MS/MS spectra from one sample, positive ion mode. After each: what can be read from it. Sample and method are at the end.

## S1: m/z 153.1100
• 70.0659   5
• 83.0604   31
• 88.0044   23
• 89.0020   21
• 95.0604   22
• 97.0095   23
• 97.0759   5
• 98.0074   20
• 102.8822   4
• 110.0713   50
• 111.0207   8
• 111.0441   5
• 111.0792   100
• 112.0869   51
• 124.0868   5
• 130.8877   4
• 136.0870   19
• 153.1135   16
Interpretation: Ion formula C7H13N4+; adduct and structure open. (p = 0.91). Retention 582 s.
Peaks: 153.1135 C7H13N4+ precursor; 136.0870 C7H10N3+ (loss of NH3); 124.0868 C6H10N3+ (loss of CH3N); 112.0869 C5H10N3+ (loss of C2H3N); 110.0713 C5H8N3+ (loss of C2H5N); 97.0759 C5H9N2+ (loss of C2H4N2); 95.0604 C5H7N2+ (loss of C2H6N2); 83.0604 C4H7N2+ (loss of C3H6N2); 70.0659 C4H8N+ (loss of C3H5N3)

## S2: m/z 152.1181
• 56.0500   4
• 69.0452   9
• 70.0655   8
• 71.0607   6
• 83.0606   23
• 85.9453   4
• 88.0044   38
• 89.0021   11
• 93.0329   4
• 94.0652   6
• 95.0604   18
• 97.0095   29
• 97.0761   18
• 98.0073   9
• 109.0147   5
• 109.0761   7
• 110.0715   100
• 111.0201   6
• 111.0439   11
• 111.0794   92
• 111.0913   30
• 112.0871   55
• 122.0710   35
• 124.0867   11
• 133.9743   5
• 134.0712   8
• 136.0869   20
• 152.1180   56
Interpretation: Ion formula C8H14N3+; adduct and structure open. (p = 0.99). Retention 613 s.
Peaks: 152.1180 C8H14N3+ precursor; 136.0869 C7H10N3+ (loss of CH4); 124.0867 C6H10N3+ (loss of C2H4); 122.0710 C6H8N3+ (loss of C2H6); 112.0871 C5H10N3+ (loss of C3H4); 111.0913 C6H11N2+ (loss of C2H3N); 110.0715 C5H8N3+ (loss of C3H6); 109.0761 C6H9N2+ (loss of C2H5N); 97.0761 C5H9N2+ (loss of C3H5N); 95.0604 C5H7N2+ (loss of C3H7N); 94.0652 C6H8N+ (loss of C2H6N2); 83.0606 C4H7N2+ (loss of C4H7N); 71.0607 C3H7N2+ (loss of C5H7N); 70.0655 C4H8N+ (loss of C4H6N2); 69.0452 C3H5N2+ (loss of C5H9N); 56.0500 C3H6N+ (loss of C5H8N2)

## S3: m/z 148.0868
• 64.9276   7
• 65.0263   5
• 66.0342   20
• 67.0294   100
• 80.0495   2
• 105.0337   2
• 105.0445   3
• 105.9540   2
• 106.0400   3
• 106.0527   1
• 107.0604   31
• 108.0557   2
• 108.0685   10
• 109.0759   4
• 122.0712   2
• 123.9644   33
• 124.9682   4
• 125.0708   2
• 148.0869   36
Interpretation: Ion formula C8H10N3+; adduct and structure open. (p = 1.00). Retention 691 s.
Peaks: 148.0869 C8H10N3+ precursor; 109.0759 C6H9N2+ (loss of C2HN); 108.0685 C6H8N2+•; 107.0604 C6H7N2+ (loss of C2H3N); 67.0294 C3H3N2+ (loss of C5H7N); 66.0342 C4H4N+ (loss of C4H6N2)

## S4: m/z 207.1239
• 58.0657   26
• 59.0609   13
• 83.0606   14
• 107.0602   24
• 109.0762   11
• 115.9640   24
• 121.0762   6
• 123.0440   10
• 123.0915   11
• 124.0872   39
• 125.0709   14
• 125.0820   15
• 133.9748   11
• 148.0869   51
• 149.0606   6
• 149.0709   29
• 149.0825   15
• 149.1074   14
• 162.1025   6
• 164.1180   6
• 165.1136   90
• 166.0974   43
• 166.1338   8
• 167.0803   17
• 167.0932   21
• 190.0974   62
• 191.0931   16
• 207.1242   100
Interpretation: Ion formula C10H15N4O+; adduct and structure open. (p = 1.00). Retention 705 s.
Peaks: 207.1242 C10H15N4O+ precursor; 191.0931 C9H11N4O+ (loss of CH4); 190.0974 C10H12N3O+ (loss of NH3); 167.0932 C7H11N4O+ (loss of C3H4); 166.0974 C8H12N3O+ (loss of C2H3N); 165.1136 C8H13N4+ (loss of C2H2O); 164.1180 C9H14N3+ (loss of HNCO); 162.1025 C9H12N3+ (loss of CH3NO); 149.1074 C9H13N2+ (loss of CH2N2O); 149.0825 C7H9N4+ (loss of C3H6O); 149.0709 C8H9N2O+ (loss of C2H6N2); 148.0869 C8H10N3+ (loss of C2H5NO); 125.0820 C5H9N4+ (loss of C5H6O); 125.0709 C6H9N2O+ (loss of C4H6N2); 124.0872 C6H10N3+ (loss of C4H5NO); 123.0915 C7H11N2+ (loss of C3H4N2O); 121.0762 C7H9N2+ (loss of C3H6N2O); 109.0762 C6H9N2+ (loss of C4H6N2O); 107.0602 C6H7N2+ (loss of C4H8N2O); 83.0606 C4H7N2+ (loss of C6H8N2O); 59.0609 C2H7N2+ (loss of C8H8N2O); 58.0657 C3H8N+ (loss of C7H7N3O)

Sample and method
Instrument: Q Exactive
Study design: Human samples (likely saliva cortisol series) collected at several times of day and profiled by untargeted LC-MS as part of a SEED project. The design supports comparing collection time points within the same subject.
Run type: blank
Method: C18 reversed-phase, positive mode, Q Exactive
Data set: SEED - - part 1 Jan 2018
Tags: SEED, Human
